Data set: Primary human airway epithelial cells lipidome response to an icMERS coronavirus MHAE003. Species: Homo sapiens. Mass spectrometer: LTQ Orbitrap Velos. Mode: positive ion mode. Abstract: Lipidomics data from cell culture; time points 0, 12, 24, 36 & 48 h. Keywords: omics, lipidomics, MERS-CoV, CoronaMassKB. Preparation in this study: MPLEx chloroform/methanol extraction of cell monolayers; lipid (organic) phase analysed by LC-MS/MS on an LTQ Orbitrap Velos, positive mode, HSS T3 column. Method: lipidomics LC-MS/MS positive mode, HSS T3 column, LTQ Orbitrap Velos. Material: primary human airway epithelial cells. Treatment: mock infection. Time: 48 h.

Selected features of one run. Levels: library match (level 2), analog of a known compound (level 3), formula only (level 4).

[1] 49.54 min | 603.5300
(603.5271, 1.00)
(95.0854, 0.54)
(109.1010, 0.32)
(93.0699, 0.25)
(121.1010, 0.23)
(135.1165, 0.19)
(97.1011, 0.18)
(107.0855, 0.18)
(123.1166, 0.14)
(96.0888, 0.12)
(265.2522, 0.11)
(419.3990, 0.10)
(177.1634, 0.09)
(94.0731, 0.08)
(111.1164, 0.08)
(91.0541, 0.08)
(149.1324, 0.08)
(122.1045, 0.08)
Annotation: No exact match. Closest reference: DG 34:1 ([M+H-H2O]+ 577.5190), shifted by +26.0157 (+C2H2). Ion formula C39H71O4+. The scaffold is a hypothesis.
Annotated peaks: 93.0699 C7H9+; 95.0854 C7H11+; 97.1011 C7H13+; 107.0855 C8H11+; 109.1010 C8H13+; 111.1164 C8H15+; 121.1010 C9H13+; 123.1166 C9H15+; 135.1165 C10H15+; 149.1324 C11H17+; 177.1634 C13H21+; 265.2522 C18H33O+; 603.5271 C39H71O4+ (precursor)

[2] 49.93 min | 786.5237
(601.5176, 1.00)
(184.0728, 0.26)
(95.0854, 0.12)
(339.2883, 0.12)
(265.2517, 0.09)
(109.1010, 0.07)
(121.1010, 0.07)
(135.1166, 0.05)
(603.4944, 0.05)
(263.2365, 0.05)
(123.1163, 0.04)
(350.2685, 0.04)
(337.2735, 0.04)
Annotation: Lipid: PS 36:3 (C42H76NO10P, [M+H]+).
Annotated peaks: 95.0854 C7H11+; 109.1010 C8H13+; 121.1010 C9H13+; 123.1163 C9H15+; 135.1166 C10H15+; 263.2365 C18H31O+; 265.2517 C18H33O+; 339.2883 C21H39O3+; 601.5176 C39H69O4+; 603.4944 C38H67O5+

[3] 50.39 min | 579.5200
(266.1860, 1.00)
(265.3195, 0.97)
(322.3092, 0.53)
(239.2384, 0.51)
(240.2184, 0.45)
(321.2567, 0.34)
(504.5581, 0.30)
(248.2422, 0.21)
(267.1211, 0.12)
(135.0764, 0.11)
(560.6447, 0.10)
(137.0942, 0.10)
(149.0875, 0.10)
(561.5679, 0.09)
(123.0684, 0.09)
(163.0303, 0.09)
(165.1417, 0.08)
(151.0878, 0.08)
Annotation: Unknown.

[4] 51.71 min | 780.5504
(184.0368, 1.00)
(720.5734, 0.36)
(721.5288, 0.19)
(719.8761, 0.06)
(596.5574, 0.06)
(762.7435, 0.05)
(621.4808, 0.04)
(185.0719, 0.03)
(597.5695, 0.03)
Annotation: Ion C44H79NO8P+, likely [M+H]+ of C44H78NO8P; structure open.
Annotated peaks: 184.0368 C4H11NO5P+; 596.5574 C37H74NO4+

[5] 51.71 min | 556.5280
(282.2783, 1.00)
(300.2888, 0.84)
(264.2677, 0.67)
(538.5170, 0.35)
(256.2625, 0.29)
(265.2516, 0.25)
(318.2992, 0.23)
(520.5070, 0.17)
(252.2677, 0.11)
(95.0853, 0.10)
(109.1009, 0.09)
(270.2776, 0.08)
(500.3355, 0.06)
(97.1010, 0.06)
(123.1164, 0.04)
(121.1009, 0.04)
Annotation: Ion C34H70NO4+, likely [M+H]+ of C34H69NO4; structure open.
Annotated peaks: 95.0853 C7H11+; 97.1010 C7H13+; 109.1009 C8H13+; 121.1009 C9H13+; 123.1164 C9H15+; 252.2677 C17H34N+; 256.2625 C16H34NO+; 264.2677 C18H34N+; 265.2516 C18H33O+; 270.2776 C17H36NO+; 282.2783 C18H36NO+; 300.2888 C18H38NO2+; 318.2992 C18H40NO3+; 520.5070 C34H66NO2+ loss of 2 H2O; 538.5170 C34H68NO3+ loss of H2O

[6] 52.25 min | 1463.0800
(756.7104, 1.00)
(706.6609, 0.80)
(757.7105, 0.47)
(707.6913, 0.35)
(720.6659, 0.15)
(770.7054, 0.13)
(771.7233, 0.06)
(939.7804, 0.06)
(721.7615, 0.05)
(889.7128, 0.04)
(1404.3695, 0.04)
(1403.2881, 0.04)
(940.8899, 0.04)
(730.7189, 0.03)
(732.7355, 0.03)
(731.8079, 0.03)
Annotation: Unknown.

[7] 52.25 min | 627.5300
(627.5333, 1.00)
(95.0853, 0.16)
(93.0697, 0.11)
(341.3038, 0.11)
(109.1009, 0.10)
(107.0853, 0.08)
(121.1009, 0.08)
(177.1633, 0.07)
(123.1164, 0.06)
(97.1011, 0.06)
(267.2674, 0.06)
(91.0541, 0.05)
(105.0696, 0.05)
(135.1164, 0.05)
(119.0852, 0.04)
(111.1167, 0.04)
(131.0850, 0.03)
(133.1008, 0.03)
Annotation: Ion C41H71O4+, likely [M+H-H2O]+ of C41H72O5; structure open. Class: Glycerolipids.
Annotated peaks: 91.0541 C7H7+; 93.0697 C7H9+; 95.0853 C7H11+; 97.1011 C7H13+; 105.0696 C8H9+; 107.0853 C8H11+; 109.1009 C8H13+; 111.1167 C8H15+; 119.0852 C9H11+; 121.1009 C9H13+; 123.1164 C9H15+; 131.0850 C10H11+; 133.1008 C10H13+; 135.1164 C10H15+; 177.1633 C13H21+; 267.2674 C18H35O+; 341.3038 C21H41O3+; 627.5333 C41H71O4+ (precursor)

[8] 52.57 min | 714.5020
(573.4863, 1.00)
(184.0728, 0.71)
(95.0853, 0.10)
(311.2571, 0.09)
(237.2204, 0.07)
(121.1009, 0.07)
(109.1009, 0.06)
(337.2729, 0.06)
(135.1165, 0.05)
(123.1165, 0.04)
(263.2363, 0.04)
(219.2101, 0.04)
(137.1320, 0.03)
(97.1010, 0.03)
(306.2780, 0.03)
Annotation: The ion is C39H73NO8P+.
Annotated peaks: 95.0853 C7H11+; 109.1009 C8H13+; 121.1009 C9H13+; 123.1165 C9H15+; 135.1165 C10H15+; 184.0728 C5H15NO4P+; 237.2204 C16H29O+; 263.2363 C18H31O+; 311.2571 C19H35O3+; 337.2729 C21H37O3+; 573.4863 C37H65O4+

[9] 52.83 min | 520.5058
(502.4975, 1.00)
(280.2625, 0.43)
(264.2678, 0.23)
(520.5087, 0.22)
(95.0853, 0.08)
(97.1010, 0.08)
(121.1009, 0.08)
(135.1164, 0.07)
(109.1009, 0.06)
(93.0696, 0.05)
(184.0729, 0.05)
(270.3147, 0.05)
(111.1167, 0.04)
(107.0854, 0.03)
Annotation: The ion is C34H66NO2+.
Annotated peaks: 93.0696 C7H9+; 95.0853 C7H11+; 97.1010 C7H13+; 109.1009 C8H13+; 121.1009 C9H13+; 135.1164 C10H15+; 264.2678 C18H34N+; 270.3147 C18H40N+; 280.2625 C18H34NO+; 502.4975 C34H64NO+ loss of H2O; 520.5087 C34H66NO2+ (precursor)

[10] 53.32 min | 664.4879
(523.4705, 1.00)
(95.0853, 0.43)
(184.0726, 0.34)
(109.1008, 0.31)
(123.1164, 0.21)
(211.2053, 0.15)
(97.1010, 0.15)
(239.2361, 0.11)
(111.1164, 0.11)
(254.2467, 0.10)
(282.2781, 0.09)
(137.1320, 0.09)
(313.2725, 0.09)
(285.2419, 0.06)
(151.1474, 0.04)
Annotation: The ion is C35H71NO8P+. Class: Glycerophospholipids.
Annotated peaks: 95.0853 C7H11+; 97.1010 C7H13+; 109.1008 C8H13+; 111.1164 C8H15+; 123.1164 C9H15+; 137.1320 C10H17+; 184.0726 C5H15NO4P+; 211.2053 C14H27O+; 239.2361 C16H31O+; 254.2467 C16H32NO+; 282.2781 C18H36NO+; 285.2419 C17H33O3+; 313.2725 C19H37O3+; 523.4705 C33H63O4+

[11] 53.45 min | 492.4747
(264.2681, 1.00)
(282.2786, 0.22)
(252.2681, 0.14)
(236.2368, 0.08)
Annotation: Cer 18:1;O2/14:0, C32H63NO3, [M+H-H2O]+; ceramide by its class-specific fragments.
Annotated peaks: 236.2368 C16H30N+; 252.2681 C17H34N+; 264.2681 C18H34N+; 282.2786 C18H36NO+

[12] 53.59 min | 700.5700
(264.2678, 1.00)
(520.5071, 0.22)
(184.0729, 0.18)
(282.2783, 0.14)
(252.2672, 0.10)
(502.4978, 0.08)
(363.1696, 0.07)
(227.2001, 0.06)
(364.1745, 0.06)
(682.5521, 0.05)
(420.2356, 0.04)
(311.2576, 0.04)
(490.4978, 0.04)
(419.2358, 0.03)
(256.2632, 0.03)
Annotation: Lipid: HexCer 18:1;O2/16:0 (C40H77NO8, [M+H]+).
Annotated peaks: 227.2001 C14H27O2+; 252.2672 C17H34N+; 264.2678 C18H34N+; 282.2783 C18H36NO+; 311.2576 C19H35O3+; 502.4978 C34H64NO+; 520.5071 C34H66NO2+

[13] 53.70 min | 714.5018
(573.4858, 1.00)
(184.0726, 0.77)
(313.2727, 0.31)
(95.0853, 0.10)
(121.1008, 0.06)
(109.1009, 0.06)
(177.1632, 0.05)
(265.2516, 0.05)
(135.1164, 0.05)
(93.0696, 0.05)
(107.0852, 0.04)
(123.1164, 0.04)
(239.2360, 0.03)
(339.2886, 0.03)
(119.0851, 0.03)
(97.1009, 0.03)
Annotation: The ion is C39H73NO8P+. Class: Glycerophospholipids.
Annotated peaks: 93.0696 C7H9+; 95.0853 C7H11+; 107.0852 C8H11+; 109.1009 C8H13+; 121.1008 C9H13+; 135.1164 C10H15+; 177.1632 C13H21+; 184.0726 C5H15NO4P+; 265.2516 C18H33O+; 313.2727 C19H37O3+; 573.4858 C37H65O4+

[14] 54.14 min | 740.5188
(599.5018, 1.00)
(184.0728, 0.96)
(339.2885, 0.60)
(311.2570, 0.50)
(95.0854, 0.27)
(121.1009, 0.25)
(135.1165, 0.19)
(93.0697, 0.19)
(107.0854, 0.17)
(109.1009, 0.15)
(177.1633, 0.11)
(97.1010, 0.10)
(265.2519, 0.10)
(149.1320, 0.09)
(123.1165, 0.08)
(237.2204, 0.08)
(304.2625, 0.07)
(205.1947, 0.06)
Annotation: The ion is C41H75NO8P+. Class: Glycerophospholipids.
Annotated peaks: 93.0697 C7H9+; 95.0854 C7H11+; 97.1010 C7H13+; 107.0854 C8H11+; 109.1009 C8H13+; 121.1009 C9H13+; 123.1165 C9H15+; 135.1165 C10H15+; 149.1320 C11H17+; 177.1633 C13H21+; 184.0728 C5H15NO4P+; 205.1947 C15H25+; 237.2204 C16H29O+; 265.2519 C18H33O+; 304.2625 C20H34NO+; 311.2570 C19H35O3+; 339.2885 C21H39O3+; 599.5018 C39H67O4+

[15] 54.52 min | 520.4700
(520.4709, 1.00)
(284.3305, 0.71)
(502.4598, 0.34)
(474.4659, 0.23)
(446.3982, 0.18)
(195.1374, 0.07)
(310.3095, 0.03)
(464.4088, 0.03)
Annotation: Ion C33H62NO3+, likely [M+H]+ of C33H61NO3; structure open.
Annotated peaks: 195.1374 C12H19O2+; 284.3305 C19H42N+; 310.3095 C20H40NO+; 446.3982 C29H52NO2+ loss of C4H10O; 464.4088 C29H54NO3+ loss of C4H8; 474.4659 C32H60NO+ loss of CH2O2; 502.4598 C33H60NO2+ loss of H2O; 520.4709 C33H62NO3+ (precursor)

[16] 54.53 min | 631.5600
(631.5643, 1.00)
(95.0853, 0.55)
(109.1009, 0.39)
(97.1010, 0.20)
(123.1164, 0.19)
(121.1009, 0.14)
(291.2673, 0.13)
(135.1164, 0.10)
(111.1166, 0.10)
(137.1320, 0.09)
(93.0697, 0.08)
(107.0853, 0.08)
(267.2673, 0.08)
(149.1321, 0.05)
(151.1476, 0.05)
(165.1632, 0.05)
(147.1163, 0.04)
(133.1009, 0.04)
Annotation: Tentative composition C41H75O4+.
Annotated peaks: 93.0697 C7H9+; 95.0853 C7H11+; 97.1010 C7H13+; 107.0853 C8H11+; 109.1009 C8H13+; 111.1166 C8H15+; 121.1009 C9H13+; 123.1164 C9H15+; 133.1009 C10H13+; 135.1164 C10H15+; 137.1320 C10H17+; 147.1163 C11H15+; 149.1321 C11H17+; 151.1476 C11H19+; 165.1632 C12H21+; 267.2673 C18H35O+; 291.2673 C20H35O+; 631.5643 C41H75O4+ (precursor)

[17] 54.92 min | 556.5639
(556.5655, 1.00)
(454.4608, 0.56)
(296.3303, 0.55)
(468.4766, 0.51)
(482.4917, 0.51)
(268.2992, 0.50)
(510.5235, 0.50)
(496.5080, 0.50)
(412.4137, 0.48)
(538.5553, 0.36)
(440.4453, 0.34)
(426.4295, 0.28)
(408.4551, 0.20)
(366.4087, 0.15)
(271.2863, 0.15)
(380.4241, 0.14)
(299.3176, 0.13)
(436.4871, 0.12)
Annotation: Ion C35H74NO3+, likely [M+H]+ of C35H73NO3; structure open.
Annotated peaks: 268.2992 C18H38N+; 296.3303 C20H42N+; 366.4087 C25H52N+; 380.4241 C26H54N+; 408.4551 C28H58N+; 412.4137 C26H54NO2+; 426.4295 C27H56NO2+; 436.4871 C30H62N+; 440.4453 C28H58NO2+; 454.4608 C29H60NO2+; 468.4766 C30H62NO2+ loss of C5H12O; 482.4917 C31H64NO2+ loss of C4H10O; 496.5080 C32H66NO2+ loss of C3H8O; 510.5235 C33H68NO2+ loss of C2H6O; 538.5553 C35H72NO2+ loss of H2O; 556.5655 C35H74NO3+ (precursor)

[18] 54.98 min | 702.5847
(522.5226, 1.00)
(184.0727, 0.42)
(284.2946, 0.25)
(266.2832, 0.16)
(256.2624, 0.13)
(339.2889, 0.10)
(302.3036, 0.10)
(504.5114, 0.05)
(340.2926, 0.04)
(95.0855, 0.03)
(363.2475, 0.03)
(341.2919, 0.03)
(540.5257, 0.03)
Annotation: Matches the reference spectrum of HexCer 34:0;O2: C40H79NO8, ion [M+H]+.
Annotated peaks: 95.0855 C7H11+; 184.0727 C9H12O4+•; 256.2624 C16H34NO+; 266.2832 C18H36N+; 284.2946 C18H38NO+; 302.3036 C18H40NO2+; 504.5114 C34H66NO+; 522.5226 C34H68NO2+

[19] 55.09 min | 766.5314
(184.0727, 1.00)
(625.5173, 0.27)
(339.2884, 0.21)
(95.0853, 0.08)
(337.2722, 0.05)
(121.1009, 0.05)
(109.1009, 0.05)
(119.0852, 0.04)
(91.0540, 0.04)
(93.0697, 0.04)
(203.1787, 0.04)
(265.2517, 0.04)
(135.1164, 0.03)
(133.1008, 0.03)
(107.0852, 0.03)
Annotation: The ion is C43H77NO8P+.
Annotated peaks: 91.0540 C7H7+; 95.0853 C7H11+; 109.1009 C8H13+; 119.0852 C9H11+; 121.1009 C9H13+; 184.0727 C5H15NO4P+; 337.2722 C21H37O3+; 339.2884 C21H39O3+; 625.5173 C41H69O4+

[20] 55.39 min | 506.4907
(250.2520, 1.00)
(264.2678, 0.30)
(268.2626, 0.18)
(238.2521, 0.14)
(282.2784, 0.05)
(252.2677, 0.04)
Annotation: [M+H-H2O]+ of Cer 33:1;O2, C33H65NO3 (rule-based lipid annotation). Only the total of carbons and double bonds is known.
Annotated peaks: 238.2521 C16H32N+; 250.2520 C17H32N+; 252.2677 C17H34N+; 264.2678 C18H34N+; 268.2626 C17H34NO+; 282.2784 C18H36NO+
